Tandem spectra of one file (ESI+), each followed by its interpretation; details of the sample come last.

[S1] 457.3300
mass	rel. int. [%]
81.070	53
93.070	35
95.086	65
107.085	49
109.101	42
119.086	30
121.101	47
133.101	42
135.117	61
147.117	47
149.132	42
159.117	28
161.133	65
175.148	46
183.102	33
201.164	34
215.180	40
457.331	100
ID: Composition C29H45O4+; not identified further. Eluted at 311 s.
Assigned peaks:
- m/z 81.070 C6H9+
- m/z 93.070 C7H9+
- m/z 95.086 C7H11+
- m/z 107.085 C8H11+
- m/z 109.101 C8H13+
- m/z 119.086 C9H11+
- m/z 121.101 C9H13+
- m/z 133.101 C10H13+
- m/z 135.117 C10H15+
- m/z 147.117 C11H15+
- m/z 149.132 C11H17+
- m/z 159.117 C12H15+
- m/z 161.133 C12H17+
- m/z 175.148 C13H19+
- m/z 183.102 C10H15O3+
- m/z 201.164 C15H21+
- m/z 215.180 C16H23+
- m/z 457.331 precursor

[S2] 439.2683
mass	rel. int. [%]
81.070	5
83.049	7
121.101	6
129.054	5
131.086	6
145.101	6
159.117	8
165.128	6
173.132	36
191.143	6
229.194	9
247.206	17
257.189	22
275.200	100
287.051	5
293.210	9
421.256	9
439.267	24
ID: Best ion formula, uncertain: C24H39O7+. Eluted at 317 s.
Assigned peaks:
- m/z 81.070 C6H9+
- m/z 83.049 C5H7O+
- m/z 121.101 C9H13+
- m/z 129.054 C6H9O3+
- m/z 131.086 C10H11+
- m/z 145.101 C11H13+
- m/z 159.117 C12H15+
- m/z 165.128 C11H17O+
- m/z 173.132 C13H17+
- m/z 191.143 C13H19O+
- m/z 229.194 C17H25+
- m/z 247.206 C17H27O+
- m/z 257.189 C18H25O+
- m/z 275.200 C18H27O2+
- m/z 439.267 precursor

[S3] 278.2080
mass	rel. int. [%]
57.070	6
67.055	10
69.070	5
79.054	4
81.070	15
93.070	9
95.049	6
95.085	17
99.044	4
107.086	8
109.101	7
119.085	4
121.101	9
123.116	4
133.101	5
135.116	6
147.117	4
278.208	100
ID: Composition C15H29NNaO2+; not identified further. Another ion of the same compound would help confirm this. Eluted at 325 s.
Assigned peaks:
- m/z 57.070 C4H9+
- m/z 67.055 C5H7+
- m/z 69.070 C5H9+
- m/z 79.054 C6H7+
- m/z 81.070 C6H9+
- m/z 93.070 C7H9+
- m/z 95.049 C6H7O+
- m/z 95.085 C7H11+
- m/z 99.044 C5H7O2+
- m/z 107.086 C8H11+
- m/z 109.101 C8H13+
- m/z 119.085 C9H11+
- m/z 121.101 C9H13+
- m/z 123.116 C9H15+
- m/z 133.101 C10H13+
- m/z 135.116 C10H15+
- m/z 147.117 C11H15+
- m/z 278.208 precursor

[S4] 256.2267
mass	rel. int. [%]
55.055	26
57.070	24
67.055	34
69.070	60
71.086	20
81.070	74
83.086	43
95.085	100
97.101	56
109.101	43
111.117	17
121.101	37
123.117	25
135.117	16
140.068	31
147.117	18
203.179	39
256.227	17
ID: Composition C15H30NO2+; not identified further. Eluted at 325 s.
Assigned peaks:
- m/z 55.055 C4H7+
- m/z 57.070 C4H9+
- m/z 67.055 C5H7+
- m/z 69.070 C5H9+
- m/z 71.086 C5H11+
- m/z 81.070 C6H9+
- m/z 83.086 C6H11+
- m/z 95.085 C7H11+
- m/z 97.101 C7H13+
- m/z 109.101 C8H13+
- m/z 111.117 C8H15+
- m/z 121.101 C9H13+
- m/z 123.117 C9H15+
- m/z 135.117 C10H15+
- m/z 203.179 C15H23+
- m/z 256.227 precursor

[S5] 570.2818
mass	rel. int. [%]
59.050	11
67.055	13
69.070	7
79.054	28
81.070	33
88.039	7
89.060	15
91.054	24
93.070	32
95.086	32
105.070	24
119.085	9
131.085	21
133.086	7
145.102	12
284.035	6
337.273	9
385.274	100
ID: Composition C28H45NO9P+; not identified further. Eluted at 354 s.
Assigned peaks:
- m/z 59.050 C3H7O+
- m/z 67.055 C5H7+
- m/z 69.070 C5H9+
- m/z 79.054 C6H7+
- m/z 81.070 C6H9+
- m/z 88.039 C3H6NO2+
- m/z 89.060 C4H9O2+
- m/z 91.054 C7H7+
- m/z 93.070 C7H9+
- m/z 95.086 C7H11+
- m/z 105.070 C8H9+
- m/z 119.085 C9H11+
- m/z 131.085 C10H11+
- m/z 133.086 C6H13O3+
- m/z 145.102 C11H13+
- m/z 337.273 C21H37O3+
- m/z 385.274 C25H37O3+

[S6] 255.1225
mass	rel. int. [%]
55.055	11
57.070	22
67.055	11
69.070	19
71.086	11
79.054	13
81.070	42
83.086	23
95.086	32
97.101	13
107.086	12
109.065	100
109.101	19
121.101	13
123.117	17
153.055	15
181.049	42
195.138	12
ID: Composition C13H19O5+; not identified further. Eluted at 356 s.
Assigned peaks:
- m/z 55.055 C4H7+
- m/z 57.070 C4H9+
- m/z 67.055 C5H7+
- m/z 69.070 C5H9+
- m/z 71.086 C5H11+
- m/z 79.054 C6H7+
- m/z 81.070 C6H9+
- m/z 83.086 C6H11+
- m/z 95.086 C7H11+
- m/z 97.101 C7H13+
- m/z 107.086 C8H11+
- m/z 109.065 C7H9O+
- m/z 109.101 C8H13+
- m/z 121.101 C9H13+
- m/z 123.117 C9H15+
- m/z 153.055 C8H9O3+
- m/z 181.049 C9H9O4+

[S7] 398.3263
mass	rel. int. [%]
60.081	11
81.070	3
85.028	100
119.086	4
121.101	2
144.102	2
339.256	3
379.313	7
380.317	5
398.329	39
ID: Likely formula C23H44NO4 ([M]+, ion C23H44NO4+). Eluted at 378 s.
Assigned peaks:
- m/z 60.081 C3H10N+
- m/z 85.028 C4H5O2+
- m/z 119.086 C9H11+
- m/z 380.317 C23H42NO3+
- m/z 398.329 precursor

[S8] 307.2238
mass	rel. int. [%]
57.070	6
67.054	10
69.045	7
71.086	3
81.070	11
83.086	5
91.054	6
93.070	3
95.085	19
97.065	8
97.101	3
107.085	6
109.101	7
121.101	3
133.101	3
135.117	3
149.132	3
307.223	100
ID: Composition C17H32NaO3+; not identified further. Another ion of the same compound would help confirm this. Eluted at 380 s.
Assigned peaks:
- m/z 57.070 C4H9+
- m/z 67.054 C5H7+
- m/z 71.086 C5H11+
- m/z 81.070 C6H9+
- m/z 83.086 C6H11+
- m/z 91.054 C7H7+
- m/z 93.070 C7H9+
- m/z 95.085 C7H11+
- m/z 97.065 C6H9O+
- m/z 97.101 C7H13+
- m/z 107.085 C8H11+
- m/z 109.101 C8H13+
- m/z 121.101 C9H13+
- m/z 133.101 C10H13+
- m/z 135.117 C10H15+
- m/z 149.132 C11H17+
- m/z 307.223 precursor

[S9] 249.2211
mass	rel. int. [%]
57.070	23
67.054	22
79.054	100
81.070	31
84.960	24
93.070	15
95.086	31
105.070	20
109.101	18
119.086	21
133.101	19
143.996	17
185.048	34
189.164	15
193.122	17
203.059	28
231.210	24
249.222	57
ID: Composition C17H29O+; not identified further. Eluted at 385 s.
Assigned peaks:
- m/z 57.070 C4H9+
- m/z 67.054 C5H7+
- m/z 79.054 C6H7+
- m/z 81.070 C6H9+
- m/z 93.070 C7H9+
- m/z 95.086 C7H11+
- m/z 105.070 C8H9+
- m/z 109.101 C8H13+
- m/z 119.086 C9H11+
- m/z 133.101 C10H13+
- m/z 189.164 C14H21+
- m/z 231.210 C17H27+
- m/z 249.222 precursor

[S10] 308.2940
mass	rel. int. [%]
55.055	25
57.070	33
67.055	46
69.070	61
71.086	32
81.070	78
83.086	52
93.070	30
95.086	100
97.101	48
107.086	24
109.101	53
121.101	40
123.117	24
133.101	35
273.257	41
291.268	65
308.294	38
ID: Composition C20H38NO+; not identified further. Eluted at 392 s.
Assigned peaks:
- m/z 55.055 C4H7+
- m/z 57.070 C4H9+
- m/z 67.055 C5H7+
- m/z 69.070 C5H9+
- m/z 71.086 C5H11+
- m/z 81.070 C6H9+
- m/z 83.086 C6H11+
- m/z 93.070 C7H9+
- m/z 95.086 C7H11+
- m/z 97.101 C7H13+
- m/z 107.086 C8H11+
- m/z 109.101 C8H13+
- m/z 121.101 C9H13+
- m/z 123.117 C9H15+
- m/z 133.101 C10H13+
- m/z 273.257 C20H33+
- m/z 291.268 C20H35O+
- m/z 308.294 precursor

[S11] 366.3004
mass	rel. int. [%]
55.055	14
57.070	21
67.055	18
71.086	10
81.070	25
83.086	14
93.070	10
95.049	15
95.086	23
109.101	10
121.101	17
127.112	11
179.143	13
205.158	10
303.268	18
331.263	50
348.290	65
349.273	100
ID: Composition C22H40NO3+; not identified further. Eluted at 402 s.
Assigned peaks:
- m/z 55.055 C4H7+
- m/z 57.070 C4H9+
- m/z 67.055 C5H7+
- m/z 71.086 C5H11+
- m/z 81.070 C6H9+
- m/z 83.086 C6H11+
- m/z 93.070 C7H9+
- m/z 95.049 C6H7O+
- m/z 95.086 C7H11+
- m/z 109.101 C8H13+
- m/z 121.101 C9H13+
- m/z 127.112 C8H15O+
- m/z 179.143 C12H19O+
- m/z 205.158 C14H21O+
- m/z 303.268 C21H35O+
- m/z 331.263 C22H35O2+
- m/z 348.290 C22H38NO2+
- m/z 349.273 C22H37O3+

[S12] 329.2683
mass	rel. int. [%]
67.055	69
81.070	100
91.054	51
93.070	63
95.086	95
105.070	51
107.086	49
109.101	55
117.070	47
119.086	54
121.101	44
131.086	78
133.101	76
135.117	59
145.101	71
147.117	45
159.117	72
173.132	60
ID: Composition C19H37O4+; not identified further. Eluted at 403 s.
Assigned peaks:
- m/z 67.055 C5H7+
- m/z 81.070 C6H9+
- m/z 91.054 C7H7+
- m/z 93.070 C7H9+
- m/z 95.086 C7H11+
- m/z 105.070 C8H9+
- m/z 107.086 C8H11+
- m/z 109.101 C8H13+
- m/z 117.070 C9H9+
- m/z 119.086 C9H11+
- m/z 121.101 C9H13+
- m/z 131.086 C10H11+
- m/z 133.101 C10H13+
- m/z 135.117 C10H15+
- m/z 145.101 C11H13+
- m/z 147.117 C11H15+
- m/z 159.117 C12H15+
- m/z 173.132 C13H17+

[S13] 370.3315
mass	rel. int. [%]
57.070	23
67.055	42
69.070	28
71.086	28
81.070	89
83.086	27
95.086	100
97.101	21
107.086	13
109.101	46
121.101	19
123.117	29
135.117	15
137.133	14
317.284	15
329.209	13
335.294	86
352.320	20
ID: Likely formula C22H43NO3 ([M+H]+, ion C22H44NO3+). Eluted at 416 s.
Assigned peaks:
- m/z 57.070 C4H9+
- m/z 67.055 C5H7+
- m/z 69.070 C5H9+
- m/z 71.086 C5H11+
- m/z 81.070 C6H9+
- m/z 83.086 C6H11+
- m/z 95.086 C7H11+
- m/z 97.101 C7H13+
- m/z 107.086 C8H11+
- m/z 109.101 C8H13+
- m/z 121.101 C9H13+
- m/z 123.117 C9H15+
- m/z 135.117 C10H15+
- m/z 137.133 C10H17+
- m/z 317.284 C22H37O+
- m/z 335.294 C22H39O2+
- m/z 352.320 C22H42NO2+

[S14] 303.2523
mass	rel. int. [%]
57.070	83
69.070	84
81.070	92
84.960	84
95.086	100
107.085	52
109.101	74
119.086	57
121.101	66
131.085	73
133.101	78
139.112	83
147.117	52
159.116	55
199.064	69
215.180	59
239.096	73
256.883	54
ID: Likely formula C17H34O4 ([M+H]+, ion C17H35O4+). Eluted at 417 s.
Assigned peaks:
- m/z 57.070 C4H9+
- m/z 69.070 C5H9+
- m/z 81.070 C6H9+
- m/z 95.086 C7H11+
- m/z 107.085 C8H11+
- m/z 109.101 C8H13+
- m/z 119.086 C9H11+
- m/z 121.101 C9H13+
- m/z 131.085 C10H11+
- m/z 133.101 C10H13+
- m/z 139.112 C9H15O+
- m/z 147.117 C11H15+
- m/z 159.116 C12H15+
- m/z 215.180 C16H23+

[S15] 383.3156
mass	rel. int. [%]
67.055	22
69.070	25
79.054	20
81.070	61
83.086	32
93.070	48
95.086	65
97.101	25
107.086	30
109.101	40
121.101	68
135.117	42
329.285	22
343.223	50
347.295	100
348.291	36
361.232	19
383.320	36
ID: Composition C23H43O4+; not identified further. Eluted at 419 s.
Structure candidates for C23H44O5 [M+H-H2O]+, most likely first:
- 12-hydroxytricosanedioic acid, O=C(O)CCCCCCCCCCC(O)CCCCCCCCCCC(=O)O, p=0.04
- none of these, p=0.96
Assigned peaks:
- m/z 67.055 C5H7+
- m/z 69.070 C5H9+
- m/z 79.054 C6H7+
- m/z 81.070 C6H9+
- m/z 83.086 C6H11+
- m/z 93.070 C7H9+
- m/z 95.086 C7H11+
- m/z 97.101 C7H13+
- m/z 107.086 C8H11+
- m/z 109.101 C8H13+
- m/z 121.101 C9H13+
- m/z 135.117 C10H15+
- m/z 329.285 C23H37O+
- m/z 347.295 C23H39O2+
- m/z 383.320 precursor

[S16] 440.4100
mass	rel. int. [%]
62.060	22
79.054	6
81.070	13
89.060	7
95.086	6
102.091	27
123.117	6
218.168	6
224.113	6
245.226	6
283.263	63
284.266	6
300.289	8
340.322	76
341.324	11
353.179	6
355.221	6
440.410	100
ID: Likely formula C27H53NO3 ([M+H]+, ion C27H54NO3+). Eluted at 431 s.
Structure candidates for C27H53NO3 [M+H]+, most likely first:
- CCCCCCCCCCCCCCCC(=O)OCCN1C(C)(C)CC(O)CC1(C)C (in silico), p=0.20
- none of these, p=0.80
Assigned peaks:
- m/z 62.060 C2H8NO+
- m/z 79.054 C6H7+
- m/z 81.070 C6H9+
- m/z 95.086 C7H11+
- m/z 102.091 C5H12NO+
- m/z 123.117 C9H15+
- m/z 283.263 C18H35O2+
- m/z 300.289 C18H38NO2+
- m/z 340.322 C21H42NO2+
- m/z 440.410 precursor

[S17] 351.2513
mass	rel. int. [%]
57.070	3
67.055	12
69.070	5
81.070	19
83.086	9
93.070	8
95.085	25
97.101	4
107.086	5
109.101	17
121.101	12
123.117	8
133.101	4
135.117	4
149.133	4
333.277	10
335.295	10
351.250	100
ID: [M+H]+ of C21H34O4. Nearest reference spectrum 10-Gingerol, CCCCCCCCCC(O)CC(=O)CCc1ccc(O)c(OC)c1; the fit is partial, so an isomer is as likely. Chain, branch and double-bond positions are not determined. Eluted at 435 s.
Assigned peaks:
- m/z 57.070 C4H9+
- m/z 67.055 C5H7+
- m/z 69.070 C5H9+
- m/z 81.070 C6H9+
- m/z 83.086 C6H11+
- m/z 93.070 C7H9+
- m/z 95.085 C7H11+
- m/z 97.101 C7H13+
- m/z 107.086 C8H11+
- m/z 109.101 C8H13+
- m/z 121.101 C9H13+
- m/z 123.117 C9H15+
- m/z 133.101 C10H13+
- m/z 135.117 C10H15+
- m/z 149.133 C11H17+
- m/z 351.250 precursor

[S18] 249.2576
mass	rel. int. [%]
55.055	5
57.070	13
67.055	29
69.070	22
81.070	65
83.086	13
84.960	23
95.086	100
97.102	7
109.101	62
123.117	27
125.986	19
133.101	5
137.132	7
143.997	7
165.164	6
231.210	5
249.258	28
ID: Composition C18H33+; not identified further. Eluted at 440 s.
Assigned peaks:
- m/z 55.055 C4H7+
- m/z 57.070 C4H9+
- m/z 67.055 C5H7+
- m/z 69.070 C5H9+
- m/z 81.070 C6H9+
- m/z 83.086 C6H11+
- m/z 95.086 C7H11+
- m/z 97.102 C7H13+
- m/z 109.101 C8H13+
- m/z 123.117 C9H15+
- m/z 137.132 C10H17+
- m/z 165.164 C12H21+
- m/z 249.258 precursor

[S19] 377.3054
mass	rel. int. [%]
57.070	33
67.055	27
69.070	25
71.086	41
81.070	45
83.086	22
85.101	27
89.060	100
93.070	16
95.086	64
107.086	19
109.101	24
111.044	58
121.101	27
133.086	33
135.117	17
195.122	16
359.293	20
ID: Composition C24H41O3+; not identified further. Eluted at 455 s.
Assigned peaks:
- m/z 57.070 C4H9+
- m/z 67.055 C5H7+
- m/z 69.070 C5H9+
- m/z 71.086 C5H11+
- m/z 81.070 C6H9+
- m/z 83.086 C6H11+
- m/z 85.101 C6H13+
- m/z 93.070 C7H9+
- m/z 95.086 C7H11+
- m/z 107.086 C8H11+
- m/z 109.101 C8H13+
- m/z 111.044 C6H7O2+
- m/z 121.101 C9H13+
- m/z 135.117 C10H15+
- m/z 359.293 C24H39O2+

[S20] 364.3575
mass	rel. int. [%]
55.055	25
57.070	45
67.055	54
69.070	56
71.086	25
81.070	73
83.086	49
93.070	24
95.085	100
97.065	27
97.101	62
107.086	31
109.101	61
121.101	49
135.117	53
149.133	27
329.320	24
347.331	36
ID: Composition C24H46NO+; not identified further. Eluted at 477 s.
Assigned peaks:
- m/z 55.055 C4H7+
- m/z 57.070 C4H9+
- m/z 67.055 C5H7+
- m/z 69.070 C5H9+
- m/z 71.086 C5H11+
- m/z 81.070 C6H9+
- m/z 83.086 C6H11+
- m/z 93.070 C7H9+
- m/z 95.085 C7H11+
- m/z 97.065 C6H9O+
- m/z 97.101 C7H13+
- m/z 107.086 C8H11+
- m/z 109.101 C8H13+
- m/z 121.101 C9H13+
- m/z 135.117 C10H15+
- m/z 149.133 C11H17+
- m/z 329.320 C24H41+
- m/z 347.331 C24H43O+

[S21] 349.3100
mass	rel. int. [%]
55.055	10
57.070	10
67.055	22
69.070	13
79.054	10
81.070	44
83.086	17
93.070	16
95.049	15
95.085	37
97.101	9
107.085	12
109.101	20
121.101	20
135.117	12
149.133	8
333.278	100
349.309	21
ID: Composition C23H41O2+; not identified further. Eluted at 492 s.
Assigned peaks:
- m/z 55.055 C4H7+
- m/z 57.070 C4H9+
- m/z 67.055 C5H7+
- m/z 69.070 C5H9+
- m/z 79.054 C6H7+
- m/z 81.070 C6H9+
- m/z 83.086 C6H11+
- m/z 93.070 C7H9+
- m/z 95.049 C6H7O+
- m/z 95.085 C7H11+
- m/z 97.101 C7H13+
- m/z 107.085 C8H11+
- m/z 109.101 C8H13+
- m/z 121.101 C9H13+
- m/z 135.117 C10H15+
- m/z 149.133 C11H17+
- m/z 333.278 C22H37O2+
- m/z 349.309 precursor

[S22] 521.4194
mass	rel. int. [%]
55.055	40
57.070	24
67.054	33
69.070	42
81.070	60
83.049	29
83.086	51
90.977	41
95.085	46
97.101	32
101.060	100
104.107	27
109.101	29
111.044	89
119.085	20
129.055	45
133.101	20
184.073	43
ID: Formula only (level 4): C32H56O5, [M+H]+. Eluted at 495 s.
Assigned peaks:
- m/z 55.055 C4H7+
- m/z 57.070 C4H9+
- m/z 67.054 C5H7+
- m/z 69.070 C5H9+
- m/z 81.070 C6H9+
- m/z 83.049 C5H7O+
- m/z 83.086 C6H11+
- m/z 95.085 C7H11+
- m/z 97.101 C7H13+
- m/z 101.060 C5H9O2+
- m/z 109.101 C8H13+
- m/z 111.044 C6H7O2+
- m/z 119.085 C9H11+
- m/z 129.055 C6H9O3+
- m/z 133.101 C10H13+
- m/z 184.073 C9H12O4+•

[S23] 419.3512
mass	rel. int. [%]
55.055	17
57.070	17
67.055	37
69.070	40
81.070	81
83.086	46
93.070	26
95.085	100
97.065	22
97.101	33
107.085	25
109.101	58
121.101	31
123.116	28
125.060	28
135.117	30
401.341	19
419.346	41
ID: Composition C27H47O3+; not identified further. Eluted at 496 s.
Assigned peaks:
- m/z 55.055 C4H7+
- m/z 57.070 C4H9+
- m/z 67.055 C5H7+
- m/z 69.070 C5H9+
- m/z 81.070 C6H9+
- m/z 83.086 C6H11+
- m/z 93.070 C7H9+
- m/z 95.085 C7H11+
- m/z 97.065 C6H9O+
- m/z 97.101 C7H13+
- m/z 107.085 C8H11+
- m/z 109.101 C8H13+
- m/z 121.101 C9H13+
- m/z 123.116 C9H15+
- m/z 125.060 C7H9O2+
- m/z 135.117 C10H15+
- m/z 401.341 C27H45O2+

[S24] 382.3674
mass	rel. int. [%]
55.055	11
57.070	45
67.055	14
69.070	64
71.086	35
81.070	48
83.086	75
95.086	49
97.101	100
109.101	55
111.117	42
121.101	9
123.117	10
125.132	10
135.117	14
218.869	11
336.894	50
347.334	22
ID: Likely formula C24H44O2 ([M+NH4]+, ion C24H48NO2+). Eluted at 512 s.
Assigned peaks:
- m/z 55.055 C4H7+
- m/z 57.070 C4H9+
- m/z 67.055 C5H7+
- m/z 69.070 C5H9+
- m/z 71.086 C5H11+
- m/z 81.070 C6H9+
- m/z 83.086 C6H11+
- m/z 95.086 C7H11+
- m/z 97.101 C7H13+
- m/z 109.101 C8H13+
- m/z 111.117 C8H15+
- m/z 121.101 C9H13+
- m/z 123.117 C9H15+
- m/z 125.132 C9H17+
- m/z 135.117 C10H15+

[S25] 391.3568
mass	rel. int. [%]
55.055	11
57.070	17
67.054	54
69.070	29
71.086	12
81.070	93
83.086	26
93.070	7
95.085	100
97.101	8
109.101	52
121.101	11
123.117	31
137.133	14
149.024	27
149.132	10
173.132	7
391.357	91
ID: Composition C26H47O2+; not identified further. Eluted at 514 s.
Assigned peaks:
- m/z 55.055 C4H7+
- m/z 57.070 C4H9+
- m/z 67.054 C5H7+
- m/z 69.070 C5H9+
- m/z 71.086 C5H11+
- m/z 81.070 C6H9+
- m/z 83.086 C6H11+
- m/z 93.070 C7H9+
- m/z 95.085 C7H11+
- m/z 97.101 C7H13+
- m/z 109.101 C8H13+
- m/z 121.101 C9H13+
- m/z 123.117 C9H15+
- m/z 137.133 C10H17+
- m/z 149.132 C11H17+
- m/z 173.132 C13H17+
- m/z 391.357 precursor

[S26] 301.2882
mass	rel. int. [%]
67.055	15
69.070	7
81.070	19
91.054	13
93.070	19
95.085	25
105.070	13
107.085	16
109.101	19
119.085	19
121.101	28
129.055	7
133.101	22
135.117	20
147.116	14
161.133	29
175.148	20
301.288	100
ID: Composition C22H37+; not identified further. Eluted at 516 s.
Assigned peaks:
- m/z 67.055 C5H7+
- m/z 69.070 C5H9+
- m/z 81.070 C6H9+
- m/z 91.054 C7H7+
- m/z 93.070 C7H9+
- m/z 95.085 C7H11+
- m/z 105.070 C8H9+
- m/z 107.085 C8H11+
- m/z 109.101 C8H13+
- m/z 119.085 C9H11+
- m/z 121.101 C9H13+
- m/z 133.101 C10H13+
- m/z 135.117 C10H15+
- m/z 147.116 C11H15+
- m/z 161.133 C12H17+
- m/z 175.148 C13H19+
- m/z 301.288 precursor

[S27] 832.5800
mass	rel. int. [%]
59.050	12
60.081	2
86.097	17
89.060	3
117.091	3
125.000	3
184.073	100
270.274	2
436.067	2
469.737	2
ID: Likely formula C48H82NO8P ([M+H]+, ion C48H83NO8P+). Eluted at 520 s.
Assigned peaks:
- m/z 59.050 C3H7O+
- m/z 86.097 C5H12N+
- m/z 184.073 C5H15NO4P+

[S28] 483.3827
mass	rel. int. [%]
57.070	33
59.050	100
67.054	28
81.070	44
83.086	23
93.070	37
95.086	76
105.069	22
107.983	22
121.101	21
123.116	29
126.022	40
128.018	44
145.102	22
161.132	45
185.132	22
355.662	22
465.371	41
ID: Composition C32H51O3+; not identified further. Eluted at 523 s.
Assigned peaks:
- m/z 57.070 C4H9+
- m/z 59.050 C3H7O+
- m/z 67.054 C5H7+
- m/z 81.070 C6H9+
- m/z 83.086 C6H11+
- m/z 93.070 C7H9+
- m/z 95.086 C7H11+
- m/z 105.069 C8H9+
- m/z 121.101 C9H13+
- m/z 123.116 C9H15+
- m/z 145.102 C11H13+
- m/z 161.132 C12H17+
- m/z 185.132 C14H17+
- m/z 465.371 C32H49O2+

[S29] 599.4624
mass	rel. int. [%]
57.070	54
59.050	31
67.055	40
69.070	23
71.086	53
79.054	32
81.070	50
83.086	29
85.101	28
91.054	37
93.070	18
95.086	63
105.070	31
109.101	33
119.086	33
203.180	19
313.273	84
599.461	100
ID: Best formula C33H62N2O7 as [M+H]+; not identified further. Eluted at 527 s.
Assigned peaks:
- m/z 57.070 C4H9+
- m/z 59.050 C3H7O+
- m/z 67.055 C5H7+
- m/z 69.070 C5H9+
- m/z 71.086 C5H11+
- m/z 79.054 C6H7+
- m/z 81.070 C6H9+
- m/z 83.086 C6H11+
- m/z 85.101 C6H13+
- m/z 91.054 C7H7+
- m/z 93.070 C7H9+
- m/z 95.086 C7H11+
- m/z 105.070 C8H9+
- m/z 109.101 C8H13+
- m/z 119.086 C9H11+
- m/z 203.180 C15H23+
- m/z 313.273 C19H37O3+
- m/z 599.461 precursor

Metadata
Sample origin: Mus musculus
Acquired on: Q Exactive
Preparation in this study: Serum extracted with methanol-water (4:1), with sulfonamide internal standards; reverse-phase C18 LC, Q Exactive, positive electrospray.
Treatment: sleep deprivation
Extract: methanol-water (4:1)
Strain: C57BL/6N
Method: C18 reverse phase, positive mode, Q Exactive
Material: serum
Project: ONR Primary - plasma
